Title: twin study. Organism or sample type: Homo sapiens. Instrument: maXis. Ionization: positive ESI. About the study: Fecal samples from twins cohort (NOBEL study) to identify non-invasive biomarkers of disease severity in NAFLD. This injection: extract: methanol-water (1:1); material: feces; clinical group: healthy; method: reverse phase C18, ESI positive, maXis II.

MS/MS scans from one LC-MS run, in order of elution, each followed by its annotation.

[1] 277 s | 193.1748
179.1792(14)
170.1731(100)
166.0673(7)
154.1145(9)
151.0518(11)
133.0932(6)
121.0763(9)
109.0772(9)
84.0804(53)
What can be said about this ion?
No confident match or formula.

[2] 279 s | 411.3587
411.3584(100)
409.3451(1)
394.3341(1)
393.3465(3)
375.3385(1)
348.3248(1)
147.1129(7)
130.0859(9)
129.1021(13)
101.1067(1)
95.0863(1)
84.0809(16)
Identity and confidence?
Peaks explained: 130.0859 C6H12NO2+, 129.1021 C6H13N2O+, 84.0809 C5H10N+. FA 18:1 amide of lysine, C24H46N2O3, [M+H]+ (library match).

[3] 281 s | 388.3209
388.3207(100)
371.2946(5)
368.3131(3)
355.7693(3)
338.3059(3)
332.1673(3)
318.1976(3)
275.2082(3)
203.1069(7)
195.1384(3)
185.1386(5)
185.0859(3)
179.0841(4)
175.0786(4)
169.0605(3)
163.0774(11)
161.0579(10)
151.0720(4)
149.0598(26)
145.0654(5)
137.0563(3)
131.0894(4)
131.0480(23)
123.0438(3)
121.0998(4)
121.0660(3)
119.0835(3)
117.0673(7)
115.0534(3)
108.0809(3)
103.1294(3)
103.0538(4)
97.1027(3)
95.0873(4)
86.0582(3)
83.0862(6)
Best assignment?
Main product ions: 203.1069 C13H15O2+, 149.0598 C9H9O2+, 131.0480 C9H7O+. Ion formula C25H42NO2+; adduct and structure open.

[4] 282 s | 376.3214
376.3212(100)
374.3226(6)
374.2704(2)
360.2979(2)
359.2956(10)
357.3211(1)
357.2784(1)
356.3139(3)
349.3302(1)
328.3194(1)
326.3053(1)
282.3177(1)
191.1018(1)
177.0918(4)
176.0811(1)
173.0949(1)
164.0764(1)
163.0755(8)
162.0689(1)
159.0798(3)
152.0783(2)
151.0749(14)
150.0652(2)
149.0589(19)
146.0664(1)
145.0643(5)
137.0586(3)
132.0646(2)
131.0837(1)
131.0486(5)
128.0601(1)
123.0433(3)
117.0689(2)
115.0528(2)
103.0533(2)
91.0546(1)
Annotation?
Fragment formulas: 151.0749 C9H11O2+, 149.0589 C9H9O2+. Ion formula C24H42NO2+; adduct and structure open. Class: Carboxylic acids and derivatives.

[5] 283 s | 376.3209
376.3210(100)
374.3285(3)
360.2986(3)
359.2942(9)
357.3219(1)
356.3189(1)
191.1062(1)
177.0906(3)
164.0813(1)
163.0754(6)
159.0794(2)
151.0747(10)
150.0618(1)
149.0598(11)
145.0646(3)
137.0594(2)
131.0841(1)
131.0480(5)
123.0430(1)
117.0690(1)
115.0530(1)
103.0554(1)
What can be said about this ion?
Peaks explained: 359.2942 C24H39O2+, 177.0906 C11H13O2+, 163.0754 C10H11O2+, 151.0747 C9H11O2+, 149.0598 C9H9O2+, 131.0480 C9H7O+. Ion formula C24H42NO2+; adduct and structure open. Class: Carboxylic acids and derivatives.

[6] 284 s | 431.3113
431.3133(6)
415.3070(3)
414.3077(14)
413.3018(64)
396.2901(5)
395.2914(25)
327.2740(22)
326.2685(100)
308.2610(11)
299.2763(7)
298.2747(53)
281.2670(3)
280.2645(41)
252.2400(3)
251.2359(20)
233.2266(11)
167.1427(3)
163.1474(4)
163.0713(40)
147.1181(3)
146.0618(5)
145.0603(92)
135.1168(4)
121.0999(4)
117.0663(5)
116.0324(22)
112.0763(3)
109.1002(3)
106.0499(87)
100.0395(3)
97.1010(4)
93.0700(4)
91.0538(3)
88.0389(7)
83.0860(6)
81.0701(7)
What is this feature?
Fragment formulas: 413.3018 C22H41N2O5+, 326.2685 C19H36NO3+, 145.0603 C5H9N2O3+, 106.0499 C3H8NO3+. Likely formula C22H42N2O6 ([M+H]+, ion C22H43N2O6+).
Ranked candidates for C22H42N2O6 [M+H]+: 0.46 N-3-hydroxy-13-methyl-hexadecanoyl glycyl-serine, CC(C)CCCCCCCCCCCC(O)CC(=O)NCC(=O)NC(CO)C(=O)O; 0.04 CCCCCCCCCCCCCCC(O)CC(=O)NCC(=O)NC(CO)C(=O)O (in silico); 0.50 other

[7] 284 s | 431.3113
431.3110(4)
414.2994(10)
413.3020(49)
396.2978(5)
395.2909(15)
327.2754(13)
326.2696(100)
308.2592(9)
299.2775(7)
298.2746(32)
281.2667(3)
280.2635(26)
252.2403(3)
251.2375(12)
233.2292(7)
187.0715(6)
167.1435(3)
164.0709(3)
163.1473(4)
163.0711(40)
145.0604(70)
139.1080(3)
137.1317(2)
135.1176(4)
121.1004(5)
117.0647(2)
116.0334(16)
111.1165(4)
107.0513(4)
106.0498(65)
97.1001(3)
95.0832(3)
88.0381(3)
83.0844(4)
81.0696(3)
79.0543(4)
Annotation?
Peaks explained: 413.3020 C22H41N2O5+, 326.2696 C19H36NO3+, 298.2746 C18H36NO2+, 163.0711 C5H11N2O4+, 145.0604 C5H9N2O3+, 106.0498 C3H8NO3+. Likely formula C22H42N2O6 ([M+H]+, ion C22H43N2O6+). Class: Carboxylic acids and derivatives.
Ranked candidates for C22H42N2O6 [M+H]+: 0.46 N-3-hydroxy-13-methyl-hexadecanoyl glycyl-serine, CC(C)CCCCCCCCCCCC(O)CC(=O)NCC(=O)NC(CO)C(=O)O; 0.04 CCCCCCCCCCCCCCC(O)CC(=O)NCC(=O)NC(CO)C(=O)O (in silico); 0.50 other

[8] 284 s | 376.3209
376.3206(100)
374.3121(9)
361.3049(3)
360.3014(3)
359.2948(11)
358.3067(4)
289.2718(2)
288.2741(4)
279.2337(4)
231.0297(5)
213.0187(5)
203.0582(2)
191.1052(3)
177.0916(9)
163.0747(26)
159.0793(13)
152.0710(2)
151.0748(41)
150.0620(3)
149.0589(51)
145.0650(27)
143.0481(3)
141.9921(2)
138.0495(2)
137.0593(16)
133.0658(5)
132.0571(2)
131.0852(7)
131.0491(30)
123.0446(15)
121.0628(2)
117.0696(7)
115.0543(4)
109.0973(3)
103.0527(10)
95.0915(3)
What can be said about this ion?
Fragments: 163.0747 C10H11O2+, 151.0748 C9H11O2+, 149.0589 C9H9O2+, 145.0650 C10H9O+, 137.0593 C8H9O2+, 131.0491 C9H7O+. Ion formula C24H42NO2+; adduct and structure open. Class: Carboxylic acids and derivatives.

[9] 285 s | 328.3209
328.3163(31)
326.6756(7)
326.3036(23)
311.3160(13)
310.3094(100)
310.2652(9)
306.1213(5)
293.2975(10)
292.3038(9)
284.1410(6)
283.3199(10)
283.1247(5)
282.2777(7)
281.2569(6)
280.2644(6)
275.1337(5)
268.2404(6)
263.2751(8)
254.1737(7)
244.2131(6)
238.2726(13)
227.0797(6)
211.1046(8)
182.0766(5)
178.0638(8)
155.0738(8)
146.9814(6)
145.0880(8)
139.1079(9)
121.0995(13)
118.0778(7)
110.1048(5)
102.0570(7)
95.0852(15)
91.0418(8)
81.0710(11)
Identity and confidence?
Peaks explained: 310.3094 C20H40NO+, 282.2777 C18H36NO+, 280.2644 C18H34NO+, 95.0852 C7H11+. Likely formula C20H41NO2 ([M+H]+, ion C20H42NO2+).

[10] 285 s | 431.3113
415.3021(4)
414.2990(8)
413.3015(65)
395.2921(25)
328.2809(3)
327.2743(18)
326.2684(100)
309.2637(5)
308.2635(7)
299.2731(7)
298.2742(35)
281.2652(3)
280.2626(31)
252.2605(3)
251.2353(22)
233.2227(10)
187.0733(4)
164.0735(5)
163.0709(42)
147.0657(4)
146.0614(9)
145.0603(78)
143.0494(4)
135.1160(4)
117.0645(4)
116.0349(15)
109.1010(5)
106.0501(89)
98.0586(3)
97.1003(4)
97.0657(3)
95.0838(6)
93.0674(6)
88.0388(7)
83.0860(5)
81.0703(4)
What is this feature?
Fragments: 326.2684 C19H36NO3+, 145.0603 C5H9N2O3+, 106.0501 C3H8NO3+. Likely formula C22H42N2O6 ([M+H]+, ion C22H43N2O6+).
Ranked candidates for C22H42N2O6 [M+H]+: 0.46 N-3-hydroxy-13-methyl-hexadecanoyl glycyl-serine, CC(C)CCCCCCCCCCCC(O)CC(=O)NCC(=O)NC(CO)C(=O)O; 0.04 CCCCCCCCCCCCCCC(O)CC(=O)NCC(=O)NC(CO)C(=O)O (in silico); 0.50 other

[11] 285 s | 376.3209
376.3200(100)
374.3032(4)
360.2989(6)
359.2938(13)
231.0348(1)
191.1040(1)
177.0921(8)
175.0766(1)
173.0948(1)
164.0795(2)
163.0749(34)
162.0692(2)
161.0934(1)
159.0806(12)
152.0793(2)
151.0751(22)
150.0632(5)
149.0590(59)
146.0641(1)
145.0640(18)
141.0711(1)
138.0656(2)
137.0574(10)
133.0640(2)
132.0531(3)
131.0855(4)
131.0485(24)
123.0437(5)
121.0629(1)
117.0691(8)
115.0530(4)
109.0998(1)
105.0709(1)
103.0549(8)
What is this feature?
Fragment formulas: 163.0749 C10H11O2+, 149.0590 C9H9O2+, 131.0485 C9H7O+. Ion formula C24H42NO2+; adduct and structure open. Class: Carboxylic acids and derivatives.

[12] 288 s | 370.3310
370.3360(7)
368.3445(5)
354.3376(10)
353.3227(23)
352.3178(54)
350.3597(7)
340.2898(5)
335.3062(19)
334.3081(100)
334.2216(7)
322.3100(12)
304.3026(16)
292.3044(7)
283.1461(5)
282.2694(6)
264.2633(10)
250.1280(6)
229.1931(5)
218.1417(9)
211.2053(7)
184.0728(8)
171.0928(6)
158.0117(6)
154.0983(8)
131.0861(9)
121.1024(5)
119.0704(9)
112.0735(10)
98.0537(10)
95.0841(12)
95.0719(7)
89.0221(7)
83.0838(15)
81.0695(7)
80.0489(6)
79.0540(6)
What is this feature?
Assigned ions: 352.3178 C22H42NO2+, 334.3081 C22H40NO+. Ion formula C22H44NO3+; adduct and structure open.

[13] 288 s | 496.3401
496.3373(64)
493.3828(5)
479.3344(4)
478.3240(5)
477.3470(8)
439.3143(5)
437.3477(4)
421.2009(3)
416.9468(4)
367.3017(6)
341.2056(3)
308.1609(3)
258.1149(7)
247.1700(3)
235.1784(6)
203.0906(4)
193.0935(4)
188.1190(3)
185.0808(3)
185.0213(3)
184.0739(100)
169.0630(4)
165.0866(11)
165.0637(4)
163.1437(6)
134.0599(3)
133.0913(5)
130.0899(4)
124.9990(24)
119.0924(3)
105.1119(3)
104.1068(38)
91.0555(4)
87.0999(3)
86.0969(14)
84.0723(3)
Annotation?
Assigned ions: 439.3143 C22H48O6P+, 184.0739 C5H15NO4P+, 124.9990 C2H6O4P+, 104.1068 C5H14NO+, 86.0969 C5H12N+. [M+H]+ of LPC 16:0, C24H50NO7P (rule-based lipid annotation).

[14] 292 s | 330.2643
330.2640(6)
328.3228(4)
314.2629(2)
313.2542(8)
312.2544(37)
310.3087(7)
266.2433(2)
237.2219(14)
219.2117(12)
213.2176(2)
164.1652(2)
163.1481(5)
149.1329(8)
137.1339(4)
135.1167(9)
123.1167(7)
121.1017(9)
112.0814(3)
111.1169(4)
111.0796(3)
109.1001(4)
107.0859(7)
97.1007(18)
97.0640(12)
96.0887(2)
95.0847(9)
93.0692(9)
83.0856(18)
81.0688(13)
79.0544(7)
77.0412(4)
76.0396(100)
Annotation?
Neutral losses: H2O (water) to 312.2544. Neutral formula C18H35NO4 ([M+H]+); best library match 3-hydroxyhexadecanoyl glycine, SMILES CCCCCCCCCCCCCC(O)CC(=O)NCC(=O)O. Chain isomers are possible.

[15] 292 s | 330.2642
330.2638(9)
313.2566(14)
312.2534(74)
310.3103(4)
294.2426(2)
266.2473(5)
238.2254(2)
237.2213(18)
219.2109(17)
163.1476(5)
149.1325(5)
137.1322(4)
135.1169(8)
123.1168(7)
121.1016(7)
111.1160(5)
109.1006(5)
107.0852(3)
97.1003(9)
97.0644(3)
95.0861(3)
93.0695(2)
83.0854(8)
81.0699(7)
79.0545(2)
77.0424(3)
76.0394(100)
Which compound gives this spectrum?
The precursor loses H2O (water) to 312.2534. [M+H]+ of 3-hydroxyhexadecanoyl glycine (C18H35NO4); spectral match. CCCCCCCCCCCCCC(O)CC(=O)NCC(=O)O Chain, branch and double-bond positions are not determined.

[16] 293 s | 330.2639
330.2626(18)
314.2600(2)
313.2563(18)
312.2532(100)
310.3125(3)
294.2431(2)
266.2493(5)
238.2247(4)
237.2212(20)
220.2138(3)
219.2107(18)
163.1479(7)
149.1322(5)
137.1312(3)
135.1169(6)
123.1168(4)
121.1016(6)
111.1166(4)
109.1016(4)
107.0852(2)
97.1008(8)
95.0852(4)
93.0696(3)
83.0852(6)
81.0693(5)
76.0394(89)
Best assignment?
Neutral losses: H2O (water) to 312.2532. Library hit: 3-hydroxyhexadecanoyl glycine; C18H35NO4; [M+H]+; CCCCCCCCCCCCCC(O)CC(=O)NCC(=O)O. The spectrum does not place double bonds or branches.

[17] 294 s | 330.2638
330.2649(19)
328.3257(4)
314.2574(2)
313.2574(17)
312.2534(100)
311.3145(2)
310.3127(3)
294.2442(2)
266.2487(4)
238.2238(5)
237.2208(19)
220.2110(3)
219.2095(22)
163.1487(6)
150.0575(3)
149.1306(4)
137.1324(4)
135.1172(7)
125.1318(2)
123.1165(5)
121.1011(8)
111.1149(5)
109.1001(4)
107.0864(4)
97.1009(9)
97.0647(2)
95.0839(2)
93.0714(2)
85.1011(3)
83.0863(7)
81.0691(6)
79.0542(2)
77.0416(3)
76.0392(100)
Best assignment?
Losses: H2O (water) to 312.2534. 3-hydroxyhexadecanoyl glycine, C18H35NO4, [M+H]+, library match (level 2). SMILES CCCCCCCCCCCCCC(O)CC(=O)NCC(=O)O The spectrum does not place double bonds or branches.

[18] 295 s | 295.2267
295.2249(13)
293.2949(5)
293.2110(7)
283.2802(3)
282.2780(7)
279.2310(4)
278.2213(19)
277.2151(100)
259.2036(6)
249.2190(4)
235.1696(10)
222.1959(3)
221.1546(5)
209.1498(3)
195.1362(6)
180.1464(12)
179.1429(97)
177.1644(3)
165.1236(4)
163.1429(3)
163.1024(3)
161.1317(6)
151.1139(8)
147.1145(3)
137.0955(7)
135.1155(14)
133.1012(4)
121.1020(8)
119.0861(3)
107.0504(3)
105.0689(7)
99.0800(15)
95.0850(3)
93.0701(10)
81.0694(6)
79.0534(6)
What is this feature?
Fragment formulas: 277.2151 C18H29O2+, 179.1429 C12H19O+, 99.0800 C6H11O+. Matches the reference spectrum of FA 18:3;O: C18H30O3, ion [M+H]+.
